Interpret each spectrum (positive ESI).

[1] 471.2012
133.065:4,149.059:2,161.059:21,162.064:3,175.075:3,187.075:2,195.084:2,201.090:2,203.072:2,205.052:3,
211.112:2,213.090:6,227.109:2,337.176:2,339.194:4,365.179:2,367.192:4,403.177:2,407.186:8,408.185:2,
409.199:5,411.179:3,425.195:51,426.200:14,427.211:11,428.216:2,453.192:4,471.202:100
C26H30O8, [M+H]+: Limonin or an isomer (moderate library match). O1CC23C(CC1=O)OC(C)(C)C2CC(=O)C1(C)C3CCC2(C)C(c3ccoc3)OC(=O)C3OC321. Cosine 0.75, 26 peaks. Eluted at 2.6 min.
Fragment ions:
  m/z 471.202 precursor
  m/z 453.192 C26H29O7+ loss of H2O
  m/z 427.211 C25H31O6+ loss of CO2
  m/z 425.195 C25H29O6+ loss of CH2O2
  m/z 411.179 C24H27O6+ loss of C2H4O2
  m/z 409.199 C25H29O5+ loss of CH2O3
  m/z 407.186 C25H27O5+ loss of CH2O2 + H2O
  m/z 367.192 C23H27O4+
  m/z 339.194 C22H27O3+
  m/z 213.090 C14H13O2+
  m/z 201.090 C13H13O2+
  m/z 187.075 C12H11O2+
  m/z 175.075 C11H11O2+
  m/z 161.059 C10H9O2+
  m/z 149.059 C9H9O2+
  m/z 133.065 C9H9O+

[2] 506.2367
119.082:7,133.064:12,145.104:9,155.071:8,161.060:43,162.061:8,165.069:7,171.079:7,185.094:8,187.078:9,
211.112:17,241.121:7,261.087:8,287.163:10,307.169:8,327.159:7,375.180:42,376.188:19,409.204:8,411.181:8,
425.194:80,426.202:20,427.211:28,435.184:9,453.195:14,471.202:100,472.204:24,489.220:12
C26H36NO9+; most likely C26H32O9 as [M+NH4]+. No structure assigned. Estimated probability 0.94. Eluted at 2.6 min.
Fragment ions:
  m/z 471.202 C26H31O8+ loss of H2O + NH3
  m/z 427.211 C25H31O6+ loss of CH5NO3
  m/z 425.194 C25H29O6+ loss of CH7NO3
  m/z 411.181 C24H27O6+ loss of C2H9NO3
  m/z 409.204 C25H29O5+ loss of CH7NO4
  m/z 375.180 C21H27O6+
  m/z 327.159 C20H23O4+
  m/z 307.169 C21H23O2+
  m/z 287.163 C18H23O3+
  m/z 241.121 C16H17O2+
  m/z 211.112 C15H15O+
  m/z 185.094 C13H13O+
  m/z 171.079 C12H11O+
  m/z 165.069 C13H9+
  m/z 161.060 C10H9O2+
  m/z 155.071 C8H11O3+
  m/z 133.064 C9H9O+
Structure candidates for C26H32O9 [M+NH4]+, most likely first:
  Limonoate A-ring-lactone, CC1(C)OC2CC(=O)OCC23C1CC(=O)C1(C)C3CCC(C)(C(O)c2ccoc2)C12OC2C(=O)O, p=7%
  CC1(C)OC(=O)CC(O)C2(C)C1CC(=O)C1(C)C2C(O)CC2(C)C(c3ccoc3)OC(=O)C3OC321, p=4%
  something else, p=89%

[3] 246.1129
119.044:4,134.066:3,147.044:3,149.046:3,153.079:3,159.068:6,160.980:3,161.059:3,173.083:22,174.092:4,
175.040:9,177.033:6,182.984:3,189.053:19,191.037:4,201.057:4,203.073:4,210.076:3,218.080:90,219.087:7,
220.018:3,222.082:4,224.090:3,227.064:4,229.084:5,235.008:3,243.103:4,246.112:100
Best ion formula, uncertain: C14H16NO3+. Estimated probability 0.84. Eluted at 2.7 min.
Fragment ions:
  m/z 246.112 precursor
  m/z 229.084 C14H13O3+ loss of NH3
  m/z 218.080 C12H12NO3+ loss of C2H4
  m/z 189.053 C11H9O3+ loss of C3H7N
  m/z 174.092 C11H12NO+ loss of C3H4O2

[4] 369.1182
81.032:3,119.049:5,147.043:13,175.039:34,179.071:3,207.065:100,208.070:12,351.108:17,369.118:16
Ion formula C17H21O9+; adduct and structure open. Estimated probability 1.00. Eluted at 2.8 min.
Fragment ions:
  m/z 369.118 precursor
  m/z 351.108 C17H19O8+ loss of H2O
  m/z 207.065 C11H11O4+
  m/z 175.039 C10H7O3+
  m/z 147.043 C9H7O2+
  m/z 119.049 C8H7O+

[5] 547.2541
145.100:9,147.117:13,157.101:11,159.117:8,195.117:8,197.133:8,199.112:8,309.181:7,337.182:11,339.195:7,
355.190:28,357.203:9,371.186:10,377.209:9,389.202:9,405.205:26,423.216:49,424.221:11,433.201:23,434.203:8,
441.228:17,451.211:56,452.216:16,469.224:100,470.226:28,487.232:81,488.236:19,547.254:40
Ion formula C29H39O10+; adduct and structure open. Estimated probability 0.99. Eluted at 3.7 min.
Fragment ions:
  m/z 547.254 precursor
  m/z 487.232 C27H35O8+ loss of C2H4O2
  m/z 469.224 C27H33O7+ loss of C2H6O3
  m/z 451.211 C27H31O6+ loss of C2H8O4
  m/z 441.228 C26H33O6+
  m/z 433.201 C27H29O5+
  m/z 423.216 C26H31O5+
  m/z 405.205 C26H29O4+
  m/z 377.209 C25H29O3+
  m/z 371.186 C22H27O5+
  m/z 357.203 C22H29O4+
  m/z 355.190 C22H27O4+
  m/z 339.195 C22H27O3+
  m/z 337.182 C22H25O3+
  m/z 199.112 C14H15O+
  m/z 197.133 C15H17+
  m/z 195.117 C15H15+
  m/z 159.117 C12H15+
  m/z 157.101 C12H13+
  m/z 147.117 C11H15+
  m/z 145.100 C11H13+

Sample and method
Sample origin: Citrus sinensis
Instrument: maXis 4G
Preparation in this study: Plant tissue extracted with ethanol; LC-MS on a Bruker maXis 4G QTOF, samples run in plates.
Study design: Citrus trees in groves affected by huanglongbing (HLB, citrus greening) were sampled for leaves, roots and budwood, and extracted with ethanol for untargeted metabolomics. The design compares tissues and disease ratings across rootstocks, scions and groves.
Material: Roots
Genotype: rootstock: Sour Orange
Hlb disease rating: 3.5
Strain: Parson Brown
Health: Sick
Data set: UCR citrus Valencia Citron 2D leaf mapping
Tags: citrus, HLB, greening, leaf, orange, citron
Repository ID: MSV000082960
